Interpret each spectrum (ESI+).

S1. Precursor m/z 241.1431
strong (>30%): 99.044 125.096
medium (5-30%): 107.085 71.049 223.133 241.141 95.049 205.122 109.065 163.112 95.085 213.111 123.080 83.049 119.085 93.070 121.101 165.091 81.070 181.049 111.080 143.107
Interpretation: Ion C13H21O4+, likely [M+H]+ of C13H20O4; structure open. Retention 3.0 min.
Ranked candidates for C13H20O4 [M+H]+: 6,6-dimethylundecane-2,5,7,10-tetrone, CC(=O)CCC(=O)C(C)(C)C(=O)CCC(C)=O (in silico): 13%; tridecane-2,5,9,12-tetrone, CC(=O)CCC(=O)CCCC(=O)CCC(C)=O: 8%; CC12CCC3(OO1)C(C)(C)CCC(=O)C3(C)O2: 3%; none of these: 76%

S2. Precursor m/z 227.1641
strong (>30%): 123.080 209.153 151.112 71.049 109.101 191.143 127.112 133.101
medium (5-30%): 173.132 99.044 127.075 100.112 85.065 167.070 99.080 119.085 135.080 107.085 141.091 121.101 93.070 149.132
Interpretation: Ion C13H23O3+, likely [M+H]+ of C13H22O3; structure open. Retention 2.9 min.

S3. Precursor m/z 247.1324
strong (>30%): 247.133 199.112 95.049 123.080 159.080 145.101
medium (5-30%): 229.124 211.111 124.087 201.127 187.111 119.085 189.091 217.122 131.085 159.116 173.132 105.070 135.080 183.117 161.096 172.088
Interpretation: Composition C15H19O3+; not identified further. Retention 2.7 min.

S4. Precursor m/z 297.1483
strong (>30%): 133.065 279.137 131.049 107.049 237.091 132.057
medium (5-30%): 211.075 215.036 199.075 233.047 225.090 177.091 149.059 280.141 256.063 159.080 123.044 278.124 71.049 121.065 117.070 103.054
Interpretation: Composition C19H21O3+; not identified further. Retention 2.9 min.

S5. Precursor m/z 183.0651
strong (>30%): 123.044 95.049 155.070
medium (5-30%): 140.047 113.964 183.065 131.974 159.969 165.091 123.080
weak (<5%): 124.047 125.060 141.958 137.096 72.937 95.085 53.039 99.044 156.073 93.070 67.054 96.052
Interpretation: Ion C9H11O4+, likely [M+H]+ of C9H10O4; structure open. Retention 2.9 min.
Ranked candidates for C9H10O4 [M+H]+: Syringaldehyde, COc1cc(C=O)cc(OC)c1O: 28%; 5-hydroxy-2,4-dimethoxybenzaldehyde, COc1cc(OC)c(C=O)cc1O: 3%; 4-hydroxy-2,5-dimethoxybenzaldehyde, COc1cc(C=O)c(OC)cc1O: 3%; none of these: 66%

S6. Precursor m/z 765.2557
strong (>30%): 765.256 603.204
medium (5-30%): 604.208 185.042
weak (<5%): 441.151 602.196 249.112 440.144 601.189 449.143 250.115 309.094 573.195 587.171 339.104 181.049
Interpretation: Level 2: Eleutheroside E | C34H46O18 | [M+Na]+ | COc1cc(C2OCC3C(c4cc(OC)c(OC5OC(CO)C(O)C(O)C5O)c(OC)c4)OCC23)cc(OC)c1OC1OC(CO)C(O)C(O)C1O No standard was run, so an isomer is possible. (Lignans, neolignans and related compounds / Lignan glycosides). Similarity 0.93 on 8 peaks. Retention 3.0 min.

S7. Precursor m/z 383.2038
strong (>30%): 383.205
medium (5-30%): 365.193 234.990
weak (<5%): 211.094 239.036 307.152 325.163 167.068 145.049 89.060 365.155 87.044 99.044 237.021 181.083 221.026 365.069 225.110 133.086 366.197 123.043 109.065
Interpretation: Ion C18H32NaO7+, likely [M+Na]+ of C18H32O7; structure open. Retention 2.9 min.

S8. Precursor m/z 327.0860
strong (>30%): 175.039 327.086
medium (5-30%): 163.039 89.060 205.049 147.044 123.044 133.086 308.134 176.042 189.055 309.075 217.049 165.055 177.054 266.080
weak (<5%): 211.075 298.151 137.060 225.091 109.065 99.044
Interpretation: Composition C18H15O6+; not identified further. Likely class: Flavonoids. Retention 3.0 min.

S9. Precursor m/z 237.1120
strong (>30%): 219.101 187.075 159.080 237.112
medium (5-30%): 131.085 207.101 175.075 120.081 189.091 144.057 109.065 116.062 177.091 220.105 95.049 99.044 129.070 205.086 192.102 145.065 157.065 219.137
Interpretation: Best formula C13H16O4 as [M+H]+; not identified further. Retention 3.0 min.

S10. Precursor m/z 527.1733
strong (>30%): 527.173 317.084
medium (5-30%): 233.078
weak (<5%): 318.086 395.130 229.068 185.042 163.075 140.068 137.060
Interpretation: Ion C22H32NaO13+, likely [M+Na]+ of C22H32O13; structure open. Retention 2.9 min.
Ranked candidates for C22H32O13 [M+Na]+: CCC(=O)c1cc(OC)c(OC2OC(COC3OCC(O)(CO)C3O)C(O)C(O)C2O)c(OC)c1 (in silico): 15%; COc1cc(C=CCO)cc(OC)c1OC1OC(COC2OCC(O)(CO)C2O)C(O)C(O)C1O: 4%; CCC(=O)c1cc(OC)c(OC2OC(COC3(O)COCC3(O)CO)C(O)C(O)C2O)c(OC)c1 (in silico): 3%; none of these: 78%

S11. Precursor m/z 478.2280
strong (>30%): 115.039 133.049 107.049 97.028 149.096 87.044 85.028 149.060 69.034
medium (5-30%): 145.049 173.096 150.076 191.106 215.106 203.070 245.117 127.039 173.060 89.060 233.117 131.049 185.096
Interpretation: C21H32O11, [M+NH4]+, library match (level 2). SMILES CC(CCc1ccc(O)cc1)OC1OC(COC2OCC(O)(CO)C2O)C(O)C(O)C1O Regioisomers cannot be ruled out by MS2. (Lipids and lipid-like molecules / Fatty Acyls). Retention 2.8 min.

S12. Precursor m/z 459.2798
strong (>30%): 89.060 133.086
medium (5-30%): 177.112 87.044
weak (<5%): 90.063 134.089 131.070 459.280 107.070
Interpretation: Tentative: decaethylene glycol (C20H42O11, [M+H]+), OCCOCCOCCOCCOCCOCCOCCOCCOCCOCCO, or a close isomer. Retention 3.0 min.

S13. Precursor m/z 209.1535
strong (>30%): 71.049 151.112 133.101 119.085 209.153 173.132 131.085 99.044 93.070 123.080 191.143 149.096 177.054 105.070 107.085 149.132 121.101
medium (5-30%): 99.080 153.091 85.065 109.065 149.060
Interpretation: Composition C13H21O2+; not identified further. Retention 2.8 min.

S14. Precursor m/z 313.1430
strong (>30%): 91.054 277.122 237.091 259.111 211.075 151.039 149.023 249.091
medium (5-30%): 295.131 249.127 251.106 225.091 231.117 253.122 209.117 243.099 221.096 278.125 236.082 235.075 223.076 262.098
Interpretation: Composition C19H21O4+; not identified further. Retention 3.0 min.

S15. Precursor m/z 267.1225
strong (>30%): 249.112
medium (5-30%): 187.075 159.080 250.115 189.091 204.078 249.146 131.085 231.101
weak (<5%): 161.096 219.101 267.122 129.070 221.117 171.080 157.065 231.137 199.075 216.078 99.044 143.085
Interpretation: Ion C14H19O5+, likely [M+H]+ of C14H18O5; structure open. Retention 3.0 min.

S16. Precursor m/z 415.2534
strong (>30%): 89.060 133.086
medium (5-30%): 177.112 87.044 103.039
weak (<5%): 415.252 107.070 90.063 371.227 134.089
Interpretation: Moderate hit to Nonaethylene glycol, OCCOCCOCCOCCOCCOCCOCCOCCOCCO; C18H38O10 as [M+H]+. The formula is firmer than the structure. Class: Organic oxygen compounds / Organooxygen compounds. Retention 2.8 min.

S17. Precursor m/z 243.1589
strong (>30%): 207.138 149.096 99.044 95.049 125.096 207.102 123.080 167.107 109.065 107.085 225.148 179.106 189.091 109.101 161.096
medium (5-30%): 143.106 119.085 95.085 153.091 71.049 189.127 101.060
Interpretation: Ion C13H23O4+, likely [M+H]+ of C13H22O4; structure open. Retention 2.7 min.

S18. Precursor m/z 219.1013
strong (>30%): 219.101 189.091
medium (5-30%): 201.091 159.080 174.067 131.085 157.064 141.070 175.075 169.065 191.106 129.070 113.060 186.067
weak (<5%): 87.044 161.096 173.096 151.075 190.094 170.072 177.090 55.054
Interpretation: Composition C13H15O3+; not identified further. Retention 2.9 min.

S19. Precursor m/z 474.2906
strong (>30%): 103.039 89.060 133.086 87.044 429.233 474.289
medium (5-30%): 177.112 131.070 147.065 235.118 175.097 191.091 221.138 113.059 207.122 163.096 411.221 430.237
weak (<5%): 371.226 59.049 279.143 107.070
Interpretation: Ion C20H44NO11+, likely [M+NH4]+ of C20H40O11; structure open. Retention 2.9 min.
Ranked candidates for C20H40O11 [M+NH4]+: CCOC(=O)COCCOCCOCCOCCOCCOCCOCCOCCO (in silico): 19%; none of these: 81%

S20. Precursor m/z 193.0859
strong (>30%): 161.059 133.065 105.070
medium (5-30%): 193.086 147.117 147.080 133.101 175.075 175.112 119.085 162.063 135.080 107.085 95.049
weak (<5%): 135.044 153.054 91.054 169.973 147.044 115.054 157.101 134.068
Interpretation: Composition C11H13O3+; not identified further. Retention 2.8 min.

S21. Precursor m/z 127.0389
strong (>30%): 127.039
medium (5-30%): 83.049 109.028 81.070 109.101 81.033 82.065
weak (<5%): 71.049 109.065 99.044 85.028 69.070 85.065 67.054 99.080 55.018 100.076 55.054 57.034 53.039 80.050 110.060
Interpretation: Composition C6H7O3+; not identified further. Retention 2.9 min.

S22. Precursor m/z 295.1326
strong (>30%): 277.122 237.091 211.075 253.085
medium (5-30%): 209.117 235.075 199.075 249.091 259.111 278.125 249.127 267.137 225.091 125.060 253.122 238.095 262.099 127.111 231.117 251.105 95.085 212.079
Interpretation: Composition C19H19O3+; not identified further. Retention 3.0 min.

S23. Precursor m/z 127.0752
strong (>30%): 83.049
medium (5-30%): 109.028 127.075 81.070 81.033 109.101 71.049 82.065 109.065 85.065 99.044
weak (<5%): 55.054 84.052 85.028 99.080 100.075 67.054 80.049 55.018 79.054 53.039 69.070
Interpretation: Composition C7H11O2+; not identified further. Retention 2.8 min.
Ranked candidates for C7H10O2 [M+H]+: 5-methyl-3-oxohex-4-enal, CC(C)=CC(=O)CC=O: 8%; ethenyl 3-methylbut-2-enoate, C=COC(=O)C=C(C)C: 8%; none of these: 84%

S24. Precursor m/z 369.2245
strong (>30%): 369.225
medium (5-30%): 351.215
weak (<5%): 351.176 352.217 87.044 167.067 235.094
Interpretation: Ion C18H34NaO6+, likely [M+Na]+ of C18H34O6; structure open. Retention 2.8 min.
Ranked candidates for C18H34O6 [M+Na]+: Phloionic acid, O=C(O)CCCCCCCC(O)C(O)CCCCCCCC(=O)O: 14%; 13-(2,3-dihydroxycyclopentyl)-6,7-dihydroxytridecanoic acid, O=C(O)CCCCC(O)C(O)CCCCCCC1CCC(O)C1O: 3%; none of these: 83%

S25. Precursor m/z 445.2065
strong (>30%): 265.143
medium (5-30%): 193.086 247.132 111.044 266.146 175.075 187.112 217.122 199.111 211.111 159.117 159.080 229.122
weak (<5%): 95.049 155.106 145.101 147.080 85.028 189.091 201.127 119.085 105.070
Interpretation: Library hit: CC(C=CC1(O)C2(C)COC1(C)CC(OC1OC(CO)C(O)C(O)C1O)C2)=CC(=O)O; C21H32O10; [M+H]+. Isomers are not excluded. Class: Lipids and lipid-like molecules > Prenol lipids. Retention 2.7 min.

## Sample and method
Source given for the study: built environment
Mass spectrometer: Q Exactive
Study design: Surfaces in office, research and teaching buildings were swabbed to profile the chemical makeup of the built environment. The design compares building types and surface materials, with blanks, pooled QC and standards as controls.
Method: C18 positive ESI Q Exactive Plus
Surface location: floor_Lab
Extract: 50% ethanol
Setting: research building
Material: linoleum surface swab
Project: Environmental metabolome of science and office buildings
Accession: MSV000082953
